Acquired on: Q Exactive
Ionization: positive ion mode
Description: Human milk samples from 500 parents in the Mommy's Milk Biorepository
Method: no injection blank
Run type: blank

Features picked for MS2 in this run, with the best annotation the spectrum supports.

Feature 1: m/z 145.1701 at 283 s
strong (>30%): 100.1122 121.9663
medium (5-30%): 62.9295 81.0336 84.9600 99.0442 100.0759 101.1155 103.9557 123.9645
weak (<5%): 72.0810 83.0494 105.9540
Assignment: Ion C8H21N2+, likely [M+H]+ of C8H20N2; structure open. Confidence 0.90.
Ranked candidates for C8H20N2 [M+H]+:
  N,N'-diethylbutane-1,4-diamine, CCNCCCCNCC (0.32)
  not listed (0.68)
Fragment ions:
  100.1122: C6H14N+ loss of C2H7N
  72.0810: C4H10N+ loss of C4H11N

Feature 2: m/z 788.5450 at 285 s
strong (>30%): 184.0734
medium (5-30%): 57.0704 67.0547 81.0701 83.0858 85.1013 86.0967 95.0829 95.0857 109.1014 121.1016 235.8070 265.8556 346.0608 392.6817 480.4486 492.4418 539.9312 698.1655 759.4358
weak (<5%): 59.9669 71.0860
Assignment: Ion C42H79NO10P+, likely [M+H]+ of C42H78NO10P; structure open. Confidence 0.99.
Fragment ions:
  492.4418: C31H58NO3+
  184.0734: C5H15NO4P+
  121.1016: C9H13+
  109.1014: C8H13+
  95.0857: C7H11+
  86.0967: C5H12N+
  85.1013: C6H13+
  83.0858: C6H11+
  81.0701: C6H9+
  71.0860: C5H11+
  67.0547: C5H7+
  57.0704: C4H9+

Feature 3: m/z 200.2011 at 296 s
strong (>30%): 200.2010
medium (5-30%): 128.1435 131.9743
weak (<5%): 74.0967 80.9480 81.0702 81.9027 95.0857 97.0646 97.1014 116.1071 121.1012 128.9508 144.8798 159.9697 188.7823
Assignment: Ion formula C12H26NO+; adduct and structure open. Confidence 0.99.
Fragment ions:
  200.2010: C12H26NO+ (precursor)
  128.1435: C8H18N+ loss of C4H8O
  116.1071: C6H14NO+ loss of C6H12
  97.1014: C7H13+ loss of C5H13NO
  97.0646: C6H9O+ loss of C6H17N
  95.0857: C7H11+ loss of C5H15NO
  81.0702: C6H9+ loss of C6H17NO
  74.0967: C4H12N+ loss of C8H14O

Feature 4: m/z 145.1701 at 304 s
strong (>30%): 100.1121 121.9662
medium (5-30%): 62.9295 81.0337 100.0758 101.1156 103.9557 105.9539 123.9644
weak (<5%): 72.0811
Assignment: Ion C8H21N2+, likely [M+H]+ of C8H20N2; structure open. Confidence 0.91.
Ranked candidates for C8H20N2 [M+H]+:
  N,N'-diethylbutane-1,4-diamine, CCNCCCCNCC (0.32)
  not listed (0.68)
Fragment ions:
  100.1121: C6H14N+ loss of C2H7N
  72.0811: C4H10N+ loss of C4H11N

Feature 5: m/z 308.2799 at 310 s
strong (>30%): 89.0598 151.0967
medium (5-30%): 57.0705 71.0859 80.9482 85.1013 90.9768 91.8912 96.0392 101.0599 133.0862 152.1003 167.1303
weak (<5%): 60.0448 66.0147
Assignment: Ion C16H38NO4+, likely [M+NH4]+ of C16H34O4; structure open. Likely class: Organooxygen compounds. Confidence 0.96.
Ranked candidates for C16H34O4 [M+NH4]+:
  2-[2-(2-decoxyethoxy)ethoxy]ethanol, CCCCCCCCCCOCCOCCOCCO (0.49)
  2-[2-[2-(8-methylnonoxy)ethoxy]ethoxy]ethanol, CC(C)CCCCCCCOCCOCCOCCO (0.14)
  2-[2-[2-(3-methylnonoxy)ethoxy]ethoxy]ethanol, CCCCCCC(C)CCOCCOCCOCCO (0.06)
  2-[2-[2-(7-methylnonoxy)ethoxy]ethoxy]ethanol, CCC(C)CCCCCCOCCOCCOCCO (0.04)
  not listed (0.27)
Fragment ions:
  151.0967: C6H15O4+ loss of C10H23N
  101.0599: C5H9O2+
  85.1013: C6H13+
  71.0859: C5H11+
  57.0705: C4H9+

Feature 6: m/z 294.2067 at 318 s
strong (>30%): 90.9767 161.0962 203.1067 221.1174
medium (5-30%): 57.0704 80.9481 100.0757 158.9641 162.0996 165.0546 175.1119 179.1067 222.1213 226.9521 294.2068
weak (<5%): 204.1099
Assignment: Ion formula C17H28NO3+; adduct and structure open. Confidence 1.00.
Fragment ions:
  294.2068: C17H28NO3+ (precursor)
  221.1174: C13H17O3+ loss of C4H11N
  179.1067: C11H15O2+ loss of C6H13NO
  175.1119: C12H15O+ loss of C5H13NO2
  165.0546: C9H9O3+ loss of C8H19N
  161.0962: C11H13O+ loss of C6H15NO2
  100.0757: C5H10NO+ loss of C12H18O2
  57.0704: C4H9+

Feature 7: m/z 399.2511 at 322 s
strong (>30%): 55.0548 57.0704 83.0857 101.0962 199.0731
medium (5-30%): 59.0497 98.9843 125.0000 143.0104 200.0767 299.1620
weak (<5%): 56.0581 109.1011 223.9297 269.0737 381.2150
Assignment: [M+H]+ of C18H39O7P: Tri(butoxyethyl)phosphate, CCCCOCCOP(=O)(OCCOCCCC)OCCOCCCC. Likely class: Organic phosphoric acids and derivatives. Confidence 0.96.
Ranked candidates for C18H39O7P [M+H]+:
  Tri(butoxyethyl)phosphate, CCCCOCCOP(=O)(OCCOCCCC)OCCOCCCC (0.96)
  not listed (0.04)
Fragment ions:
  299.1620: C12H28O6P+ loss of C6H12O
  199.0731: C6H16O5P+
  143.0104: C2H8O5P+
  125.0000: C2H6O4P+
  109.1011: C8H13+
  101.0962: C6H13O+
  98.9843: H4O4P+
  83.0857: C6H11+
  59.0497: C3H7O+
  57.0704: C4H9+
  55.0548: C4H7+

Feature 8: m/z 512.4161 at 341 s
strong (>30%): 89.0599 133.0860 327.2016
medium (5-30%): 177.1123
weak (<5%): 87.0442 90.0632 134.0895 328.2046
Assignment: Ion C26H58NO8+, likely [M+NH4]+ of C26H54O8; structure open. Confidence 0.95.
Ranked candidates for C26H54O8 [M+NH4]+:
  Dodecylheptaglycol, CCCCCCCCCCCCOCCOCCOCCOCCOCCOCCOCCO (0.30)
  CCCCCCCCCCC(C)OCCOCCOCCOCCOCCOCCOCCO (in silico) (0.05)
  not listed (0.65)
Fragment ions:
  327.2016: C14H31O8+ loss of C12H27N
  177.1123: C8H17O4+
  133.0860: C6H13O3+
  89.0599: C4H9O2+
  87.0442: C4H7O2+
